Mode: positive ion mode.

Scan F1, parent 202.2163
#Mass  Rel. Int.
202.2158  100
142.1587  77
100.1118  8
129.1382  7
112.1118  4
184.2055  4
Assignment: Ion C12H28NO+, likely [M+H]+ of C12H27NO; structure open. Likely class: Organonitrogen compounds. Retention time: 14.5 min. Energy setting: 32.
Chance of each structure for C12H27NO [M+H]+: 4-(dibutylamino)butan-2-ol, CCCCN(CCCC)CCC(C)O (in silico), p=16%; none of these, p=84%
Peak assignments: 100.1118 C6H14N+; 142.1587 C9H20N+ (C3H8O lost); 184.2055 C12H26N+ (H2O lost); 202.2158 precursor

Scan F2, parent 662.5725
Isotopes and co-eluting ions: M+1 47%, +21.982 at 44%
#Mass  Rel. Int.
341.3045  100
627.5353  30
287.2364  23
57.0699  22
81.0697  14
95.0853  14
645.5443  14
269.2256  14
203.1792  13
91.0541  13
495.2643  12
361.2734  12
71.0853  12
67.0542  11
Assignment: Level 3: DG 18:0_20:4 | C41H72O5 | [M+NH4]+. Chain lengths come from the fragments; sn-positions and double-bond positions are open. Retention time: 14.5 min. Energy setting: 32.
Peak assignments: 57.0699 C4H9+; 67.0542 C5H7+; 71.0853 C5H11+; 81.0697 C6H9+; 91.0541 C7H7+; 95.0853 C7H11+; 203.1792 C15H23+; 269.2256 C20H29+; 287.2364 C20H31O+; 341.3045 C21H41O3+; 361.2734 C23H37O3+; 627.5353 C41H71O4+ (H2O + NH3 lost); 645.5443 C41H73O5+ (NH3 lost)

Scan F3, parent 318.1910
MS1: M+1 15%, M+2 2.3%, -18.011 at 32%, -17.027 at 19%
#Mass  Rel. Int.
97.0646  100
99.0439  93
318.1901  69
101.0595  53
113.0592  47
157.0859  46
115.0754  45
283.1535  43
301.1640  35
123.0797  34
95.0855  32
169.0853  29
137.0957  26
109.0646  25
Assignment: Composition C15H28NO6+; not identified further. Retention time: 14.5 min. Energy setting: 32.
Peak assignments: 95.0855 C7H11+; 97.0646 C6H9O+; 99.0439 C5H7O2+; 101.0595 C5H9O2+; 109.0646 C7H9O+; 113.0592 C6H9O2+; 115.0754 C6H11O2+; 137.0957 C9H13O+; 157.0859 C8H13O3+; 169.0853 C9H13O3+; 283.1535 C15H23O5+ (H2O + NH3 lost); 301.1640 C15H25O6+ (NH3 lost); 318.1901 precursor

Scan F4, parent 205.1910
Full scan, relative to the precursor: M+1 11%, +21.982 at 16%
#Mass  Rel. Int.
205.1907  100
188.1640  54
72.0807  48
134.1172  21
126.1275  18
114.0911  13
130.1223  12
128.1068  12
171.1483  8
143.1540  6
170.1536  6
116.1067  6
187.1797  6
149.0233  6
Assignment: Ion C10H25N2O2+, likely [M+H]+ of C10H24N2O2; structure open. Likely class: Organonitrogen compounds. Retention time: 14.5 min. Energy setting: 32.
Peak assignments: 72.0807 C4H10N+; 116.1067 C6H14NO+ (C4H11NO lost); 126.1275 C8H16N+ (C2H9NO2 lost); 128.1068 C7H14NO+ (C3H11NO lost); 130.1223 C7H16NO+ (C3H9NO lost); 134.1172 C6H16NO2+ (C4H9N lost); 143.1540 C8H19N2+ (C2H6O2 lost); 170.1536 C10H20NO+ (H2O + NH3 lost); 171.1483 C9H19N2O+ (CH6O lost); 187.1797 C10H23N2O+ (H2O lost); 188.1640 C10H22NO2+ (NH3 lost); 205.1907 precursor

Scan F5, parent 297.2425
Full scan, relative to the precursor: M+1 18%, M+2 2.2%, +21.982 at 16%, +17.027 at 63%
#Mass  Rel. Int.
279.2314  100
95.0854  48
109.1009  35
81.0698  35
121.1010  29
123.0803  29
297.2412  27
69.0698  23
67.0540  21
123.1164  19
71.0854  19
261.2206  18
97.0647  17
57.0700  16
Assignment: Composition C18H33O3+; not identified further. Retention time: 14.5 min. Energy setting: 32.
Peak assignments: 57.0700 C4H9+; 67.0540 C5H7+; 69.0698 C5H9+; 71.0854 C5H11+; 81.0698 C6H9+; 95.0854 C7H11+; 97.0647 C6H9O+; 109.1009 C8H13+; 261.2206 C18H29O+ (2 H2O lost); 279.2314 C18H31O2+ (H2O lost); 297.2412 precursor

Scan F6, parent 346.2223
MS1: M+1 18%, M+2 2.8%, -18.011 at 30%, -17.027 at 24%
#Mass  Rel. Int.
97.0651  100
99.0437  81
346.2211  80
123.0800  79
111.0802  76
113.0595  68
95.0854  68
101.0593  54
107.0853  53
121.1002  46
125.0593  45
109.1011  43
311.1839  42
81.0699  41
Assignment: Composition C17H32NO6+; not identified further. Retention time: 14.5 min. Energy setting: 32.
Peak assignments: 81.0699 C6H9+; 95.0854 C7H11+; 97.0651 C6H9O+; 99.0437 C5H7O2+; 101.0593 C5H9O2+; 107.0853 C8H11+; 109.1011 C8H13+; 111.0802 C7H11O+; 113.0595 C6H9O2+; 125.0593 C7H9O2+; 311.1839 C17H27O5+ (H2O + NH3 lost); 346.2211 precursor

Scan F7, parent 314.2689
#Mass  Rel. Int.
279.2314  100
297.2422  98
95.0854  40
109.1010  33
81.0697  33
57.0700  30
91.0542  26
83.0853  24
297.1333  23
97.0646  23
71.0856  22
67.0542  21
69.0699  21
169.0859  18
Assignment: Ion C18H36NO3+, likely [M+NH4]+ of C18H32O3; structure open. Retention time: 14.6 min. Energy setting: 32.
Peak assignments: 57.0700 C4H9+; 67.0542 C5H7+; 69.0699 C5H9+; 71.0856 C5H11+; 81.0697 C6H9+; 83.0853 C6H11+; 91.0542 C7H7+; 95.0854 C7H11+; 97.0646 C6H9O+; 109.1010 C8H13+; 169.0859 C9H13O3+; 279.2314 C18H31O2+ (H2O + NH3 lost); 297.2422 C18H33O3+ (NH3 lost)

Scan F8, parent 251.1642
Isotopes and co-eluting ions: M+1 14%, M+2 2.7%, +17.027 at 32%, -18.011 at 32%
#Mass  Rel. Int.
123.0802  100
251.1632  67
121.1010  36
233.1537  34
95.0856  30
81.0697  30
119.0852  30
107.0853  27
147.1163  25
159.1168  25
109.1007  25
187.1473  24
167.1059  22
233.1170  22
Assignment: Composition C15H23O3+; not identified further. Retention time: 14.6 min. Energy setting: 32.
Peak assignments: 81.0697 C6H9+; 95.0856 C7H11+; 107.0853 C8H11+; 109.1007 C8H13+; 119.0852 C9H11+; 147.1163 C11H15+; 159.1168 C12H15+ (C3H8O3 lost); 167.1059 C10H15O2+ (C5H8O lost); 187.1473 C14H19+ (CH2O2 + H2O lost); 233.1537 C15H21O2+ (H2O lost); 251.1632 precursor

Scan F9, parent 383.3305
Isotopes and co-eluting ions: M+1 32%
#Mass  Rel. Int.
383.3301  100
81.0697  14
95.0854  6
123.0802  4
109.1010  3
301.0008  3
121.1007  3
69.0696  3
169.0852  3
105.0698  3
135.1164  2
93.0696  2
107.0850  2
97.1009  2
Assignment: Composition C27H43O+; not identified further. Likely class: Steroids and steroid derivatives. Retention time: 14.6 min. Energy setting: 32.
Chance of each structure for C27H42O [M+H]+: CC(C)CCCC(C)C1CCC2C3CCC4=CC(=O)C=CC4(C)C3CCC12C, p=15%; 3,5-cholestadien-7-one, CC(C)CCCC(C)C1CCC2C3C(=O)C=C4C=CCCC4(C)C3CCC12C, p=11%; none of these, p=74%
Peak assignments: 69.0696 C5H9+; 81.0697 C6H9+; 93.0696 C7H9+; 95.0854 C7H11+; 97.1009 C7H13+; 105.0698 C8H9+; 107.0850 C8H11+; 109.1010 C8H13+; 135.1164 C10H15+; 383.3301 precursor

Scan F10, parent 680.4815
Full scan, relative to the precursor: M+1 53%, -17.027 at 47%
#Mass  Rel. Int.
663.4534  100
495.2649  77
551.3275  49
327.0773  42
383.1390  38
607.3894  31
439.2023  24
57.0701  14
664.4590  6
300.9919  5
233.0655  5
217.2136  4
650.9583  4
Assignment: [M+NH4]+ of C42H63O4P: Tris(2,4-di-tert-butylphenyl)phosphate, CC(C)(C)c1ccc(OP(=O)(Oc2ccc(C(C)(C)C)cc2C(C)(C)C)Oc2ccc(C(C)(C)C)cc2C(C)(C)C)c(C(C)(C)C)c1, or an isomer much like it. Likely class: Organic phosphoric acids and derivatives. Retention time: 14.6 min. Energy setting: 32.
Chance of each structure for C42H63O4P [M+NH4]+: Tris(2,4-di-tert-butylphenyl)phosphate, CC(C)(C)c1ccc(OP(=O)(Oc2ccc(C(C)(C)C)cc2C(C)(C)C)Oc2ccc(C(C)(C)C)cc2C(C)(C)C)c(C(C)(C)C)c1, p=41%; none of these, p=59%
Peak assignments: 57.0701 C4H9+; 327.0773 C18H16O4P+; 383.1390 C22H24O4P+; 439.2023 C26H32O4P+; 495.2649 C30H40O4P+; 551.3275 C34H48O4P+; 607.3894 C38H56O4P+ (C4H11N lost); 663.4534 C42H64O4P+ (NH3 lost)

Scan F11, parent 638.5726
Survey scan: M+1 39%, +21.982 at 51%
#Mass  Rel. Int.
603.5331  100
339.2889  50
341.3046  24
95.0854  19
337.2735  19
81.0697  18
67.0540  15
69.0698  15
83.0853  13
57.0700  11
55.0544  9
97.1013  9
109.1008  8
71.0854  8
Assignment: diacylglycerol; DG 36:2; C39H72O5; [M+NH4]+. Retention time: 14.6 min. Energy setting: 32.
Peak assignments: 55.0544 C4H7+; 57.0700 C4H9+; 67.0540 C5H7+; 69.0698 C5H9+; 71.0854 C5H11+; 81.0697 C6H9+; 83.0853 C6H11+; 95.0854 C7H11+; 97.1013 C7H13+; 109.1008 C8H13+; 337.2735 C21H37O3+; 339.2889 C21H39O3+; 341.3046 C21H41O3+; 603.5331 C39H71O4+ (H2O + NH3 lost)

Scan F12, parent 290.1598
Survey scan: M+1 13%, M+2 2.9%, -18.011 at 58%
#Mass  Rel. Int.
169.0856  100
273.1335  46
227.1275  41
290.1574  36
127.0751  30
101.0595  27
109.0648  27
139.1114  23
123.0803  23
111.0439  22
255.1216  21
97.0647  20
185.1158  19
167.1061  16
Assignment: Composition C13H24NO6+; not identified further. Retention time: 14.6 min. Energy setting: 32.
Peak assignments: 97.0647 C6H9O+; 101.0595 C5H9O2+; 109.0648 C7H9O+; 111.0439 C6H7O2+; 127.0751 C7H11O2+; 139.1114 C9H15O+; 167.1061 C10H15O2+; 169.0856 C9H13O3+; 185.1158 C10H17O3+; 227.1275 C12H19O4+ (CH5NO2 lost); 255.1216 C13H19O5+ (H2O + NH3 lost); 273.1335 C13H21O6+ (NH3 lost); 290.1574 precursor

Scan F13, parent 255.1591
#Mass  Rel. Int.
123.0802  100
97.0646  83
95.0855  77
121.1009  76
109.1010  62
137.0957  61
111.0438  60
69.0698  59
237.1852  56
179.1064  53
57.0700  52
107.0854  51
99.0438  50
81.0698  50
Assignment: Composition C14H23O4+; not identified further. Retention time: 14.6 min. Energy setting: 32.
Peak assignments: 57.0700 C4H9+; 69.0698 C5H9+; 81.0698 C6H9+; 95.0855 C7H11+; 97.0646 C6H9O+; 99.0438 C5H7O2+; 107.0854 C8H11+; 109.1010 C8H13+; 111.0438 C6H7O2+; 137.0957 C9H13O+; 179.1064 C11H15O2+ (C3H8O2 lost)

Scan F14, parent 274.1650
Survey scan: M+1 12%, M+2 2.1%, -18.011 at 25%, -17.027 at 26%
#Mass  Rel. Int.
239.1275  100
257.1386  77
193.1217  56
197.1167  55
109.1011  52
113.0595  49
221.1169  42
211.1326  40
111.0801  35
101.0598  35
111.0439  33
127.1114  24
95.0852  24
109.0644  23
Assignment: Composition C13H24NO5+; not identified further. Retention time: 14.6 min. Energy setting: 32.
Peak assignments: 95.0852 C7H11+; 101.0598 C5H9O2+; 109.0644 C7H9O+; 109.1011 C8H13+; 111.0439 C6H7O2+; 111.0801 C7H11O+; 113.0595 C6H9O2+; 127.1114 C8H15O+; 193.1217 C12H17O2+ (CH7NO3 lost); 197.1167 C11H17O3+ (C2H7NO2 lost); 211.1326 C12H19O3+ (CH5NO2 lost); 221.1169 C13H17O3+ (2 H2O + NH3 lost); 239.1275 C13H19O4+ (H2O + NH3 lost); 257.1386 C13H21O5+ (NH3 lost)

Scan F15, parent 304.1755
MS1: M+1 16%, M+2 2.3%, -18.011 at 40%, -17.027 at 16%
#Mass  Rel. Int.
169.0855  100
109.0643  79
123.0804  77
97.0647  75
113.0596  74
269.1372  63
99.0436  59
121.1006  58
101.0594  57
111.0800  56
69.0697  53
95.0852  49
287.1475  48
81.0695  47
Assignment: Ion C14H26NO6+, likely [M+NH4]+ of C14H22O6; structure open. Retention time: 14.6 min. Energy setting: 32.
Peak assignments: 69.0697 C5H9+; 81.0695 C6H9+; 95.0852 C7H11+; 97.0647 C6H9O+; 99.0436 C5H7O2+; 101.0594 C5H9O2+; 109.0643 C7H9O+; 111.0800 C7H11O+; 113.0596 C6H9O2+; 169.0855 C9H13O3+; 269.1372 C14H21O5+ (H2O + NH3 lost); 287.1475 C14H23O6+ (NH3 lost)

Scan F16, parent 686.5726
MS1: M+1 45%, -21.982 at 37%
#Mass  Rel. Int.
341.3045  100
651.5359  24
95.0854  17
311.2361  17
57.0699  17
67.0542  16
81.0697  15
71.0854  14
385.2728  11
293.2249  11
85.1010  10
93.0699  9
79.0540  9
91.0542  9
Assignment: Lipid: DG 18:0_22:6 (C43H72O5, [M+NH4]+). Chain lengths come from the fragments; sn-positions and double-bond positions are open. Retention time: 14.6 min. Energy setting: 32.
Peak assignments: 57.0699 C4H9+; 67.0542 C5H7+; 71.0854 C5H11+; 79.0540 C6H7+; 81.0697 C6H9+; 85.1010 C6H13+; 91.0542 C7H7+; 93.0699 C7H9+; 95.0854 C7H11+; 293.2249 C22H29+; 311.2361 C22H31O+; 341.3045 C21H41O3+; 385.2728 C25H37O3+; 651.5359 C43H71O4+ (H2O + NH3 lost)

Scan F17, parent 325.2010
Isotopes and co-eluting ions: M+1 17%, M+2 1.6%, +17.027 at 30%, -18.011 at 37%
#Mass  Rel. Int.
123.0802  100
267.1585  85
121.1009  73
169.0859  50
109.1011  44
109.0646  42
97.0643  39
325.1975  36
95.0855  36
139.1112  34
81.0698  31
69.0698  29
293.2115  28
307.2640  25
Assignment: Composition C18H29O5+; not identified further. Retention time: 14.6 min. Energy setting: 32.
Peak assignments: 69.0698 C5H9+; 81.0698 C6H9+; 95.0855 C7H11+; 97.0643 C6H9O+; 109.0646 C7H9O+; 109.1011 C8H13+; 139.1112 C9H15O+; 169.0859 C9H13O3+; 267.1585 C15H23O4+ (C3H6O lost); 325.1975 precursor

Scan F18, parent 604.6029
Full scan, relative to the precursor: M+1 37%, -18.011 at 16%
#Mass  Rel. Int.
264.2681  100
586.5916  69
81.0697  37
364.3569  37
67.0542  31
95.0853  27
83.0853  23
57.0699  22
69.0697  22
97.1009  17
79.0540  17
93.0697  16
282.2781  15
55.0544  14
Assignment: Fragments are those of a ceramide. Mass fits Cer 18:1;O2/22:0, C40H79NO3, as [M+H-H2O]+. Retention time: 14.6 min. Energy setting: 32.
Peak assignments: 55.0544 C4H7+; 57.0699 C4H9+; 67.0542 C5H7+; 69.0697 C5H9+; 79.0540 C6H7+; 81.0697 C6H9+; 83.0853 C6H11+; 93.0697 C7H9+; 95.0853 C7H11+; 97.1009 C7H13+; 264.2681 C18H34N+; 282.2781 C18H36NO+; 364.3569 C24H46NO+; 586.5916 C40H76NO+ (H2O lost)

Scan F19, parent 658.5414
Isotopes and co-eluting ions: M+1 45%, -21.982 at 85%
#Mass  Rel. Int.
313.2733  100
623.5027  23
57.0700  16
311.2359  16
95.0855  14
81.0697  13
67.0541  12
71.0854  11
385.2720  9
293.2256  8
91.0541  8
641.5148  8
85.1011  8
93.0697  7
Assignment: DG 16:0_22:6, C41H68O5, [M+NH4]+; diacylglycerol by its class-specific fragments. Retention time: 14.6 min. Energy setting: 32.
Peak assignments: 57.0700 C4H9+; 67.0541 C5H7+; 71.0854 C5H11+; 81.0697 C6H9+; 85.1011 C6H13+; 91.0541 C7H7+; 93.0697 C7H9+; 95.0855 C7H11+; 293.2256 C22H29+; 311.2359 C22H31O+; 313.2733 C19H37O3+; 385.2720 C25H37O3+; 623.5027 C41H67O4+ (H2O + NH3 lost); 641.5148 C41H69O5+ (NH3 lost)

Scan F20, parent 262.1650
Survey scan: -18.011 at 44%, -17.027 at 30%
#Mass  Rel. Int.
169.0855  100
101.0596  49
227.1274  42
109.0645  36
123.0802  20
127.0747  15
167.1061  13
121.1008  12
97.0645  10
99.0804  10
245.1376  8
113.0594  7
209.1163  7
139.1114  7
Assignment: Ion C12H24NO5+, likely [M+NH4]+ of C12H20O5; structure open. Retention time: 14.6 min. Energy setting: 32.
Peak assignments: 97.0645 C6H9O+; 99.0804 C6H11O+; 101.0596 C5H9O2+; 109.0645 C7H9O+; 113.0594 C6H9O2+; 127.0747 C7H11O2+; 139.1114 C9H15O+; 167.1061 C10H15O2+ (C2H9NO3 lost); 169.0855 C9H13O3+ (C3H11NO2 lost); 209.1163 C12H17O3+ (2 H2O + NH3 lost); 227.1274 C12H19O4+ (H2O + NH3 lost); 245.1376 C12H21O5+ (NH3 lost)

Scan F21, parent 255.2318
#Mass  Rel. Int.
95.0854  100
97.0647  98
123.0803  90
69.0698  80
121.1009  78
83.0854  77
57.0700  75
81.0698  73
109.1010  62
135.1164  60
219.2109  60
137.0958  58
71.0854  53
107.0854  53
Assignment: Composition C16H31O2+; not identified further. Retention time: 14.6 min. Energy setting: 32.
Peak assignments: 57.0700 C4H9+; 69.0698 C5H9+; 71.0854 C5H11+; 81.0698 C6H9+; 83.0854 C6H11+; 95.0854 C7H11+; 97.0647 C6H9O+; 107.0854 C8H11+; 109.1010 C8H13+; 135.1164 C10H15+; 137.0958 C9H13O+; 219.2109 C16H27+ (2 H2O lost)

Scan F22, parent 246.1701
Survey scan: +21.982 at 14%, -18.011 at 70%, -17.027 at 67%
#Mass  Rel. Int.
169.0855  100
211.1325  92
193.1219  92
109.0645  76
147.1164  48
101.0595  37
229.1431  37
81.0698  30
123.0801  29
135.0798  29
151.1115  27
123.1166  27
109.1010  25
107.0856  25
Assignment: Composition C12H24NO4+; not identified further. Retention time: 14.6 min. Energy setting: 32.
Peak assignments: 81.0698 C6H9+; 101.0595 C5H9O2+; 107.0856 C8H11+; 109.0645 C7H9O+; 109.1010 C8H13+; 135.0798 C9H11O+; 147.1164 C11H15+ (CH9NO4 lost); 151.1115 C10H15O+ (C2H9NO3 lost); 169.0855 C9H13O3+ (C3H11NO lost); 193.1219 C12H17O2+ (2 H2O + NH3 lost); 211.1325 C12H19O3+ (H2O + NH3 lost); 229.1431 C12H21O4+ (NH3 lost)

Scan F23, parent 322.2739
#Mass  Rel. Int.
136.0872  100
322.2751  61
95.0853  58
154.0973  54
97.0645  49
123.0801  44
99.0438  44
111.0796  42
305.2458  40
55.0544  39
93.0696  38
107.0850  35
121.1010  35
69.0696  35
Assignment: Composition C20H36NO2+; not identified further. Retention time: 14.6 min. Energy setting: 32.
Peak assignments: 55.0544 C4H7+; 69.0696 C5H9+; 93.0696 C7H9+; 95.0853 C7H11+; 97.0645 C6H9O+; 99.0438 C5H7O2+; 107.0850 C8H11+; 111.0796 C7H11O+; 136.0872 C9H12O+•; 305.2458 C20H33O2+ (NH3 lost); 322.2751 precursor

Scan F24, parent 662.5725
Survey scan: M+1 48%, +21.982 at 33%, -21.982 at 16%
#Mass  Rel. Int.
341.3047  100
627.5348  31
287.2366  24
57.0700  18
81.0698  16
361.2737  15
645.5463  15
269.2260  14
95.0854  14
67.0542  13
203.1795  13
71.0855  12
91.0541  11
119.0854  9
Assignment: diacylglycerol; DG 18:0_20:4; C41H72O5; [M+NH4]+. Retention time: 14.7 min. Energy setting: 32.
Peak assignments: 57.0700 C4H9+; 67.0542 C5H7+; 71.0855 C5H11+; 81.0698 C6H9+; 91.0541 C7H7+; 95.0854 C7H11+; 119.0854 C9H11+; 203.1795 C15H23+; 269.2260 C20H29+; 287.2366 C20H31O+; 341.3047 C21H41O3+; 361.2737 C23H37O3+; 627.5348 C41H71O4+ (H2O + NH3 lost); 645.5463 C41H73O5+ (NH3 lost)

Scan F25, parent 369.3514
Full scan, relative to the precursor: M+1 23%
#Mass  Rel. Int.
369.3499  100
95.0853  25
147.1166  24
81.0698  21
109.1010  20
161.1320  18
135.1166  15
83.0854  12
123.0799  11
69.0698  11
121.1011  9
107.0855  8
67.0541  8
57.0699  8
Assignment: Composition C27H45+; not identified further. Likely class: Steroids and steroid derivatives. Retention time: 14.7 min. Energy setting: 32.
Peak assignments: 57.0699 C4H9+; 67.0541 C5H7+; 69.0698 C5H9+; 81.0698 C6H9+; 83.0854 C6H11+; 95.0853 C7H11+; 107.0855 C8H11+; 109.1010 C8H13+; 135.1166 C10H15+; 147.1166 C11H15+; 161.1320 C12H17+; 369.3499 precursor

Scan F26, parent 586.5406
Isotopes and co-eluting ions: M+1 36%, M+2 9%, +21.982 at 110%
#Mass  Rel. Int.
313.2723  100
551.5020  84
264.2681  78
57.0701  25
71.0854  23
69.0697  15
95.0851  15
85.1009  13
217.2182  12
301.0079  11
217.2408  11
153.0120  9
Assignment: Composition C35H72NO5+; not identified further. Retention time: 14.7 min. Energy setting: 32.
Peak assignments: 57.0701 C4H9+; 69.0697 C5H9+; 71.0854 C5H11+; 85.1009 C6H13+; 95.0851 C7H11+; 264.2681 C18H34N+; 313.2723 C19H37O3+; 551.5020 C35H67O4+ (H2O + NH3 lost)

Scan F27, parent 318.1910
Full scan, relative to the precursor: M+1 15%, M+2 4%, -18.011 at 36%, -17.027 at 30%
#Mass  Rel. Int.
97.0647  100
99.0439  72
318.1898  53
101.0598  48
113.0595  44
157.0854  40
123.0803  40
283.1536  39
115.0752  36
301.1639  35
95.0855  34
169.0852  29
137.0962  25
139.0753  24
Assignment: Composition C15H28NO6+; not identified further. Retention time: 14.7 min. Energy setting: 32.
Peak assignments: 95.0855 C7H11+; 97.0647 C6H9O+; 99.0439 C5H7O2+; 101.0598 C5H9O2+; 113.0595 C6H9O2+; 115.0752 C6H11O2+; 137.0962 C9H13O+; 139.0753 C8H11O2+; 157.0854 C8H13O3+; 169.0852 C9H13O3+; 283.1536 C15H23O5+ (H2O + NH3 lost); 301.1639 C15H25O6+ (NH3 lost); 318.1898 precursor

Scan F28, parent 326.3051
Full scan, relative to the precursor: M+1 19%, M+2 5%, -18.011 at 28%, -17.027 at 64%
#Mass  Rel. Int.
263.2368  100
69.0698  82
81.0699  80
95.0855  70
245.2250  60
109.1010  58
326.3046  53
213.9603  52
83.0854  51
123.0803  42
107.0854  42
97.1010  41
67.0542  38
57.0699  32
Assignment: Composition C20H40NO2+; not identified further. Retention time: 14.7 min. Energy setting: 32.
Peak assignments: 57.0699 C4H9+; 67.0542 C5H7+; 69.0698 C5H9+; 81.0699 C6H9+; 83.0854 C6H11+; 95.0855 C7H11+; 97.1010 C7H13+; 107.0854 C8H11+; 109.1010 C8H13+; 245.2250 C18H29+ (C2H11NO2 lost); 263.2368 C18H31O+ (C2H9NO lost); 326.3046 precursor

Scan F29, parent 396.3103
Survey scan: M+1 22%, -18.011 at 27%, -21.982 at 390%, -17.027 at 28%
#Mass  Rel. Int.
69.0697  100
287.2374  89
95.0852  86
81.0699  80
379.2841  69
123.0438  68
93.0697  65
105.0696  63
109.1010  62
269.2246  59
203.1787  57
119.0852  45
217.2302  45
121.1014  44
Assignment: Composition C21H43NNaO4+; not identified further. This ion alone may not settle the call. Retention time: 14.7 min. Energy setting: 32.
Peak assignments: 69.0697 C5H9+; 81.0699 C6H9+; 93.0697 C7H9+; 95.0852 C7H11+; 105.0696 C8H9+; 109.1010 C8H13+; 119.0852 C9H11+; 123.0438 C7H7O2+; 203.1787 C15H23+; 287.2374 C20H31O+

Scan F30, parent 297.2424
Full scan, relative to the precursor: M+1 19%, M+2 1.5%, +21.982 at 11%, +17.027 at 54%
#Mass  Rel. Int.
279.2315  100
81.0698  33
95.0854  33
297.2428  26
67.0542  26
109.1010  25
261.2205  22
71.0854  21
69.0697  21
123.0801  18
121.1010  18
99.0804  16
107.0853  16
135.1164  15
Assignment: Composition C18H33O3+; not identified further. Retention time: 14.7 min. Energy setting: 32.
Peak assignments: 67.0542 C5H7+; 69.0697 C5H9+; 71.0854 C5H11+; 81.0698 C6H9+; 95.0854 C7H11+; 99.0804 C6H11O+; 107.0853 C8H11+; 109.1010 C8H13+; 135.1164 C10H15+; 261.2205 C18H29O+ (2 H2O lost); 279.2315 C18H31O2+ (H2O lost); 297.2428 precursor

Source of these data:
Source: Mus musculus
Instrument: Thermo Q Exactive HF hybrid Orbitrap
Material: liver
Medium: standard chow diet
Dataset: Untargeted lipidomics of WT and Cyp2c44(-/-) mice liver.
